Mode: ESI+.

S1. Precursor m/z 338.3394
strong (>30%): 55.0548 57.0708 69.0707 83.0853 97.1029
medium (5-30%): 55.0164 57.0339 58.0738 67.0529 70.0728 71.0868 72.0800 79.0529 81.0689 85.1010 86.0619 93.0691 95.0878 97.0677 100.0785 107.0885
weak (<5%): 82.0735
The ion is C22H44NO+. Class: Fatty Acyls. Retention time: 3.7 min.
Peak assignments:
- 93.0691 C7H9+
- 85.1010 C6H13+
- 83.0853 C6H11+
- 81.0689 C6H9+
- 79.0529 C6H7+
- 72.0800 C4H10N+
- 71.0868 C5H11+
- 69.0707 C5H9+
- 67.0529 C5H7+
- 57.0708 C4H9+
- 57.0339 C3H5O+
- 55.0548 C4H7+
- 55.0164 C3H3O+

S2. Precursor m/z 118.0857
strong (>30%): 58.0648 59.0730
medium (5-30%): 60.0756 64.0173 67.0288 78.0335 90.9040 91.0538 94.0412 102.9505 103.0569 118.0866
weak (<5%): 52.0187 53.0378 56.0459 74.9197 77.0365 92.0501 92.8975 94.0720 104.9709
The ion is C5H12NO2+. Retention time: 0.7 min.
Peak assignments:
- 118.0866 C5H12NO2+ (precursor)
- 58.0648 C3H8N+ (loss of C2H4O2)
- 53.0378 C4H5+ (loss of CH7NO2)
- 52.0187 C3H2N+ (loss of C2H10O2)

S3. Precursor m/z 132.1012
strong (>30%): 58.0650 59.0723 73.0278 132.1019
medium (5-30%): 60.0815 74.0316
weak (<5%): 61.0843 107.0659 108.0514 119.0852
The ion is C6H14NO2+. Class: Organonitrogen compounds. Retention time: 4.0 min.
Peak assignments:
- 132.1019 C6H14NO2+ (precursor)
- 73.0278 C3H5O2+ (loss of C3H9N)
- 60.0815 C3H10N+ (loss of C3H4O2)
- 58.0650 C3H8N+ (loss of C3H6O2)
Chance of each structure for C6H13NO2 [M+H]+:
- Beta-alanine betaine, C[N+](C)(C)CCC(=O)[O-]: 0.52
- other: 0.48

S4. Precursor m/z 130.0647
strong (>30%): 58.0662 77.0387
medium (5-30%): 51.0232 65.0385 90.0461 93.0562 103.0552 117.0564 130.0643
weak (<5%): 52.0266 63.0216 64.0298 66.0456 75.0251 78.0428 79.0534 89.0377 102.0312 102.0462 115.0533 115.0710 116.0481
The ion is C9H8N+. May be an in-source fragment. Retention time: 0.5 min.
Peak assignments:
- 130.0643 C9H8N+ (precursor)
- 103.0552 C8H7+ (loss of HCN)
- 89.0377 C7H5+ (loss of C2H3N)
- 77.0387 C6H5+ (loss of C3H3N)
- 65.0385 C5H5+ (loss of C4H3N)
- 51.0232 C4H3+ (loss of C5H5N)

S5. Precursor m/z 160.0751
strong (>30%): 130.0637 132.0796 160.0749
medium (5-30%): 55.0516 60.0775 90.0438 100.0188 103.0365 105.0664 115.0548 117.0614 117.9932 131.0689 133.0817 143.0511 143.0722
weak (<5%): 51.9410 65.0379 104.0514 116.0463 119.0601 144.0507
C10H10NO+; most likely C10H9NO as [M+H]+. No structure assigned. Retention time: 0.6 min.
Peak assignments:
- 160.0749 C10H10NO+ (precursor)
- 132.0796 C9H10N+ (loss of CO)
- 130.0637 C9H8N+ (loss of CH2O)
- 115.0548 C9H7+ (loss of CH3NO)
- 65.0379 C5H5+ (loss of C5H5NO)

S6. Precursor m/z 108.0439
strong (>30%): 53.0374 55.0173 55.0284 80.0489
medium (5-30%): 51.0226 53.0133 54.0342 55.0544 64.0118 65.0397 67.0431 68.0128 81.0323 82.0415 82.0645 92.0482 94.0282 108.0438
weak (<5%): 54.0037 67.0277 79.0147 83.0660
The ion is C6H6NO+. Retention time: 0.4 min.
Peak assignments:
- 108.0438 C6H6NO+ (precursor)
- 94.0282 C5H4NO+ (loss of CH2)
- 81.0323 C5H5O+ (loss of HCN)
- 80.0489 C5H6N+ (loss of CO)
- 68.0128 C3H2NO+ (loss of C3H4)
- 65.0397 C5H5+ (loss of HNCO)
- 55.0173 C3H3O+ (loss of C3H3N)
- 54.0342 C3H4N+ (loss of C3H2O)
- 53.0374 C4H5+ (loss of C2HNO)
- 51.0226 C4H3+ (loss of C2H3NO)

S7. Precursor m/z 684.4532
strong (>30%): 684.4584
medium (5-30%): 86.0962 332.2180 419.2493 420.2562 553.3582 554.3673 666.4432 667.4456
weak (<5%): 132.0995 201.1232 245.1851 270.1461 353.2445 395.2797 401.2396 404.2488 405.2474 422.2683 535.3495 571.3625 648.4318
C34H62N5O9+; most likely C34H61N5O9 as [M+H]+. No structure assigned. Retention time: 2.5 min.
Peak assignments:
- 684.4584 C34H62N5O9+ (precursor)
- 666.4432 C34H60N5O8+ (loss of H2O)
- 648.4318 C34H58N5O7+ (loss of 2 H2O)
- 404.2488 C17H34N5O6+
- 401.2396 C18H33N4O6+
- 395.2797 C23H39O5+
- 245.1851 C12H25N2O3+
- 201.1232 C9H17N2O3+
- 86.0962 C5H12N+

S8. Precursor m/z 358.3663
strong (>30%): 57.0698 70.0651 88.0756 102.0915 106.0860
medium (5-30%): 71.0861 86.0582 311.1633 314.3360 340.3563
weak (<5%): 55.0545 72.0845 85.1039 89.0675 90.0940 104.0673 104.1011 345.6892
The ion is C22H48NO2+. Retention time: 2.8 min.
Peak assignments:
- 340.3563 C22H46NO+ (loss of H2O)
- 71.0861 C5H11+
- 57.0698 C4H9+

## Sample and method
Organism: Antarctic bacteria
Acquired on: Agilent QTOF
Sample: treatment: untreated control; medium: M1
Dataset: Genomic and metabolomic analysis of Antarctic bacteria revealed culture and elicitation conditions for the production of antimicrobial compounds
Keywords: Metabolome, Antarctic, Bacteria
